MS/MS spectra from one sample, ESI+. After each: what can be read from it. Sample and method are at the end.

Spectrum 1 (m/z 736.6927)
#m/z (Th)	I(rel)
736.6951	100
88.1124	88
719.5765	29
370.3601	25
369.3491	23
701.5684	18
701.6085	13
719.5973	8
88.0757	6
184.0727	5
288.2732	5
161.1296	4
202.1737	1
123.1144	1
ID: The ion is C50H90NO2+. Class: Steroids and steroid derivatives. It comes off at 10.8 min.
Assigned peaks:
- 736.6951: C50H90NO2+ precursor
- 369.3491: C27H45+

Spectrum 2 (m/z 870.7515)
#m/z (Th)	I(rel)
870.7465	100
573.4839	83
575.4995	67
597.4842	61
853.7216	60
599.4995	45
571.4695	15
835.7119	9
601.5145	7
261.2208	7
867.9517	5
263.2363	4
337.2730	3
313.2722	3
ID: Precursor ion composition C55H100NO6+; no structure assigned. It comes off at 10.0 min.
Assigned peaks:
- 870.7465: C55H100NO6+ precursor
- 835.7119: C55H95O5+
- 599.4995: C39H67O4+
- 597.4842: C39H65O4+
- 575.4995: C37H67O4+
- 573.4839: C37H65O4+
- 571.4695: C37H63O4+
- 263.2363: C18H31O+
- 261.2208: C18H29O+

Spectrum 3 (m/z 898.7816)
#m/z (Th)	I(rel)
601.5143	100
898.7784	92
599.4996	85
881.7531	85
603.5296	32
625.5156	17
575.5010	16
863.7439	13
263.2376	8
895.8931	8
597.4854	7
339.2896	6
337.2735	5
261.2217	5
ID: Precursor ion composition C57H104NO6+; no structure assigned. It comes off at 10.3 min.
Assigned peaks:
- 898.7784: C57H104NO6+ precursor
- 863.7439: C57H99O5+
- 625.5156: C41H69O4+
- 599.4996: C39H67O4+
- 597.4854: C39H65O4+
- 575.5010: C37H67O4+
- 339.2896: C21H39O3+
- 337.2735: C21H37O3+
- 263.2376: C18H31O+
- 261.2217: C18H29O+

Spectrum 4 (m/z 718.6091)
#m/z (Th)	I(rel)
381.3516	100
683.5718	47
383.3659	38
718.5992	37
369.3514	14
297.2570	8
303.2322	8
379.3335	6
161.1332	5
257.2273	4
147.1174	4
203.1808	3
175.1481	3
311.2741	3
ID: Likely formula C48H76O3 ([M+NH4]+, ion C48H80NO3+). Class: Steroids and steroid derivatives. It comes off at 9.1 min.
Assigned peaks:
- 683.5718: C48H75O2+
- 383.3659: C28H47+
- 381.3516: C28H45+
- 379.3335: C28H43+
- 369.3514: C27H45+
- 303.2322: C20H31O2+
- 297.2570: C22H33+
- 257.2273: C19H29+
- 161.1332: C12H17+

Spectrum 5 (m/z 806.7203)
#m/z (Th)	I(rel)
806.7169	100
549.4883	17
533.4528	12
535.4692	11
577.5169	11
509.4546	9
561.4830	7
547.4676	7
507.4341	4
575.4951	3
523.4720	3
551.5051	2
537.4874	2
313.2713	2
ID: The ion is best explained as C50H96NO6+. It comes off at 10.1 min.
Assigned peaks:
- 806.7169: C50H96NO6+ precursor
- 577.5169: C37H69O4+
- 551.5051: C35H67O4+
- 549.4883: C35H65O4+
- 537.4874: C34H65O4+
- 535.4692: C34H63O4+
- 533.4528: C34H61O4+
- 523.4720: C33H63O4+
- 509.4546: C32H61O4+

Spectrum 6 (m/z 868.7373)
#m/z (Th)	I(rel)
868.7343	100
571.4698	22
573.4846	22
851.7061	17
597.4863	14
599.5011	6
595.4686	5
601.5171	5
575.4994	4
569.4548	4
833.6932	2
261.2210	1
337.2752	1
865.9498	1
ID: The ion is C55H98NO6+. Class: Glycerolipids. It comes off at 9.8 min.
Assigned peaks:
- 868.7343: C55H98NO6+ precursor
- 601.5171: C39H69O4+
- 599.5011: C39H67O4+
- 597.4863: C39H65O4+
- 595.4686: C39H63O4+
- 573.4846: C37H65O4+
- 571.4698: C37H63O4+
- 569.4548: C37H61O4+
- 337.2752: C21H37O3+
- 261.2210: C18H29O+

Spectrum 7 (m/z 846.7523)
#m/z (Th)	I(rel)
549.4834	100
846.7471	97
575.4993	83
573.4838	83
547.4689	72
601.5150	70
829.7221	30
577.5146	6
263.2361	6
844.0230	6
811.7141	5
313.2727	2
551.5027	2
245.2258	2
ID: The ion is best explained as C53H100NO6+. It comes off at 10.2 min.
Assigned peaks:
- 846.7471: C53H100NO6+ precursor
- 811.7141: C53H95O5+
- 601.5150: C39H69O4+
- 547.4689: C35H63O4+
- 263.2361: C18H31O+

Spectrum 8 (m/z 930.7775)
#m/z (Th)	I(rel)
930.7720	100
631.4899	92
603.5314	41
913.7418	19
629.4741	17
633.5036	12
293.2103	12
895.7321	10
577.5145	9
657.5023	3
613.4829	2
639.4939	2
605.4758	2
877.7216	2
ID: The ion is C57H104NO8+. Class: Glycerolipids. It comes off at 9.1 min.
Assigned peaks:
- 930.7720: C57H104NO8+ precursor
- 631.4899: C39H67O6+
- 629.4741: C39H65O6+
- 603.5314: C39H71O4+
- 293.2103: C18H29O3+

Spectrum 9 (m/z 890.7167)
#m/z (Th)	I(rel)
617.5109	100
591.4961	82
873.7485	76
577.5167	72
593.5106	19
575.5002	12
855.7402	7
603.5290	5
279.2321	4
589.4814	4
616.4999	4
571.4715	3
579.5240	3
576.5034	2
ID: Best ion formula, uncertain: C57H96NO6+. It comes off at 9.6 min.
Assigned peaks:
- 617.5109: C39H69O5+
- 593.5106: C37H69O5+
- 591.4961: C37H67O5+
- 577.5167: C37H69O4+
- 575.5002: C37H67O4+
- 279.2321: C18H31O2+

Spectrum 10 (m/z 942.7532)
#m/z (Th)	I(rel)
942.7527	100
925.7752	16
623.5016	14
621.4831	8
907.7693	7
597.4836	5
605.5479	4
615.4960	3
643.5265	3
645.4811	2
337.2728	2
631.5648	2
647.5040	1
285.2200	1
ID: [M+NH4]+ of TG 58:11, C61H96O6 (rule-based lipid annotation). It comes off at 9.8 min.
Assigned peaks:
- 942.7527: C61H100NO6+ precursor
- 647.5040: C43H67O4+
- 643.5265: C41H71O5+
- 631.5648: C41H75O4+
- 623.5016: C41H67O4+
- 615.4960: C39H67O5+
- 605.5479: C39H73O4+
- 337.2728: C21H37O3+
- 285.2200: C20H29O+

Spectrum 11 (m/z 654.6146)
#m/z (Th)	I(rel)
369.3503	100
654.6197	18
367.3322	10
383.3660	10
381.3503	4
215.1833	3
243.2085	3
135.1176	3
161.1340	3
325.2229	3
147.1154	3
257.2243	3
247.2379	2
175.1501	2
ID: CE 17:1, C44H76O2, [M+NH4]+; cholesteryl ester by its class-specific fragments. It comes off at 10.9 min.
Assigned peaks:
- 654.6197: C44H80NO2+ precursor
- 383.3660: C28H47+
- 381.3503: C28H45+
- 369.3503: C27H45+

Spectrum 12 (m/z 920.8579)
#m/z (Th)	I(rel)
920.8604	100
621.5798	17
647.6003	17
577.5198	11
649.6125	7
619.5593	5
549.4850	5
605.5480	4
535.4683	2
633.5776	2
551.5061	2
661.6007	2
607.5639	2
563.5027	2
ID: The ion is C58H114NO6+. Class: Glycerolipids. It comes off at 11.2 min.
Assigned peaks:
- 920.8604: C58H114NO6+ precursor
- 649.6125: C42H81O4+
- 647.6003: C42H79O4+
- 633.5776: C41H77O4+
- 621.5798: C40H77O4+
- 607.5639: C39H75O4+
- 605.5480: C39H73O4+
- 577.5198: C37H69O4+
- 563.5027: C36H67O4+
- 551.5061: C35H67O4+
- 549.4850: C35H65O4+

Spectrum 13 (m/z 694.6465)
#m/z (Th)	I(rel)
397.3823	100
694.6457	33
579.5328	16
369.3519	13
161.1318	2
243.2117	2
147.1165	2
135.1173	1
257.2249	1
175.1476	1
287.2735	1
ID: The ion is C47H84NO2+. Class: Steroids and steroid derivatives. It comes off at 11.0 min.
Assigned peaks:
- 694.6457: C47H84NO2+ precursor
- 397.3823: C29H49+
- 369.3519: C27H45+

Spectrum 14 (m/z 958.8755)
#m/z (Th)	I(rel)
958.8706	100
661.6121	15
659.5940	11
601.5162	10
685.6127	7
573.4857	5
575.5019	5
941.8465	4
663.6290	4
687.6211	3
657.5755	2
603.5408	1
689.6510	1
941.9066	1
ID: Formula only (level 4): ion C61H116NO6+; adduct uncertain. It comes off at 11.2 min.
Assigned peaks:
- 958.8706: C61H116NO6+ precursor
- 689.6510: C45H85O4+
- 685.6127: C45H81O4+
- 663.6290: C43H83O4+
- 661.6121: C43H81O4+
- 659.5940: C43H79O4+
- 601.5162: C39H69O4+
- 575.5019: C37H67O4+
- 573.4857: C37H65O4+

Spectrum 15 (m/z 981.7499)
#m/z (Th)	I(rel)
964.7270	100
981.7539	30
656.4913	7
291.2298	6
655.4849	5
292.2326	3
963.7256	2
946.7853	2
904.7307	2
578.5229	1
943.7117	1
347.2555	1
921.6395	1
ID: Unknown. It comes off at 9.7 min.

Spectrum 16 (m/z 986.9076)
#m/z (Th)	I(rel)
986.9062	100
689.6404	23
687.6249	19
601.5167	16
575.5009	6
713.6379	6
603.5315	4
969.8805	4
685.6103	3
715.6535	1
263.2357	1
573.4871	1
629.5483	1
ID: The ion is C63H120NO6+. Class: Glycerolipids. It comes off at 11.4 min.
Assigned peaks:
- 986.9062: C63H120NO6+ precursor
- 969.8805: C63H117O6+
- 689.6404: C45H85O4+
- 687.6249: C45H83O4+
- 685.6103: C45H81O4+
- 603.5315: C39H71O4+
- 601.5167: C39H69O4+
- 575.5009: C37H67O4+

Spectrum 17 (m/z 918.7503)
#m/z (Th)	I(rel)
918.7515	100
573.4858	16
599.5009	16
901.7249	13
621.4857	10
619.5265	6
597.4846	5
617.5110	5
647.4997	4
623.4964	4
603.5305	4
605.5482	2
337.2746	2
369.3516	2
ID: The ion is C59H100NO6+. Class: Glycerolipids. It comes off at 9.9 min.
Assigned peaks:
- 918.7515: C59H100NO6+ precursor
- 901.7249: C59H97O6+
- 647.4997: C43H67O4+
- 621.4857: C41H65O4+
- 619.5265: C39H71O5+
- 617.5110: C39H69O5+
- 605.5482: C39H73O4+
- 599.5009: C39H67O4+
- 597.4846: C39H65O4+
- 573.4858: C37H65O4+
- 369.3516: C27H45+
- 337.2746: C21H37O3+

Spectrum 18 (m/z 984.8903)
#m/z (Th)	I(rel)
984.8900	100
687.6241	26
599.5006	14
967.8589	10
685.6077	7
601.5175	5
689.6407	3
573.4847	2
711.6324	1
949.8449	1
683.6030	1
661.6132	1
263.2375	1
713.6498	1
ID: The ion is C63H118NO6+. Class: Glycerolipids. It comes off at 11.2 min.
Assigned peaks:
- 984.8900: C63H118NO6+ precursor
- 711.6324: C47H83O4+
- 689.6407: C45H85O4+
- 687.6241: C45H83O4+
- 601.5175: C39H69O4+
- 599.5006: C39H67O4+
- 573.4847: C37H65O4+

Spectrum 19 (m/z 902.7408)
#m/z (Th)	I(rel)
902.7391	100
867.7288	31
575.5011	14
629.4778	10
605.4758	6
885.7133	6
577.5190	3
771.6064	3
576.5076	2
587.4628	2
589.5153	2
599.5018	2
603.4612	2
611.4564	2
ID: The ion is C55H100NO8+. Class: Glycerolipids. It comes off at 9.2 min.
Assigned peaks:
- 902.7391: C55H100NO8+ precursor
- 885.7133: C55H97O8+
- 629.4778: C39H65O6+
- 611.4564: C35H63O8+
- 605.4758: C37H65O6+
- 603.4612: C37H63O6+
- 599.5018: C39H67O4+
- 589.5153: C38H69O4+
- 577.5190: C37H69O4+
- 575.5011: C37H67O4+

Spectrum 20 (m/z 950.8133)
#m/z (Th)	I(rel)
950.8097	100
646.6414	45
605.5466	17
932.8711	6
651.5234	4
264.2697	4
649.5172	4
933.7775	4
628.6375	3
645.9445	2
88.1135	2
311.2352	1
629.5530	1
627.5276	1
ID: Likely formula C61H104O6 ([M+NH4]+, ion C61H108NO6+). Class: Glycerolipids. It comes off at 10.6 min.
Assigned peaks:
- 950.8097: C61H108NO6+ precursor
- 649.5172: C43H69O4+
- 628.6375: C43H82NO+
- 605.5466: C39H73O4+
- 264.2697: C18H34N+

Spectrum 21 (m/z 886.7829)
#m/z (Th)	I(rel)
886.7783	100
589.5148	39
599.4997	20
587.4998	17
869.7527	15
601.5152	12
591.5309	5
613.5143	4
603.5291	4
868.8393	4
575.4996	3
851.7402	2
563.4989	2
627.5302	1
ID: Precursor ion composition C56H104NO6+; no structure assigned. It comes off at 10.4 min.
Assigned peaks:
- 886.7783: C56H104NO6+ precursor
- 601.5152: C39H69O4+
- 599.4997: C39H67O4+
- 591.5309: C38H71O4+
- 587.4998: C38H67O4+
- 575.4996: C37H67O4+

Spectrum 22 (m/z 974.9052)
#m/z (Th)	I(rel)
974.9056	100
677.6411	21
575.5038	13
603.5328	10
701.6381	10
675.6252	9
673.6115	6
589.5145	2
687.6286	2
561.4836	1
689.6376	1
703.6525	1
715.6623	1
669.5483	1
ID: The ion is C62H120NO6+. Class: Glycerolipids. It comes off at 11.5 min.
Assigned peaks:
- 974.9056: C62H120NO6+ precursor
- 715.6623: C47H87O4+
- 687.6286: C45H83O4+
- 677.6411: C44H85O4+
- 675.6252: C44H83O4+
- 673.6115: C44H81O4+
- 603.5328: C39H71O4+
- 575.5038: C37H67O4+

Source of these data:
Organism: Rattus norvegicus
Sample: treatment: caloric restriction 40%; feeding state: Fed; method: reversed phase LC-QTOF; time: 52 weeks of diet; genotype: high capacity runner; material: plasma
Data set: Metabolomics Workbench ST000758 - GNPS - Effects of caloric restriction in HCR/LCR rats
Tags: Metabolomics Workbench, ST000758, MS analysis
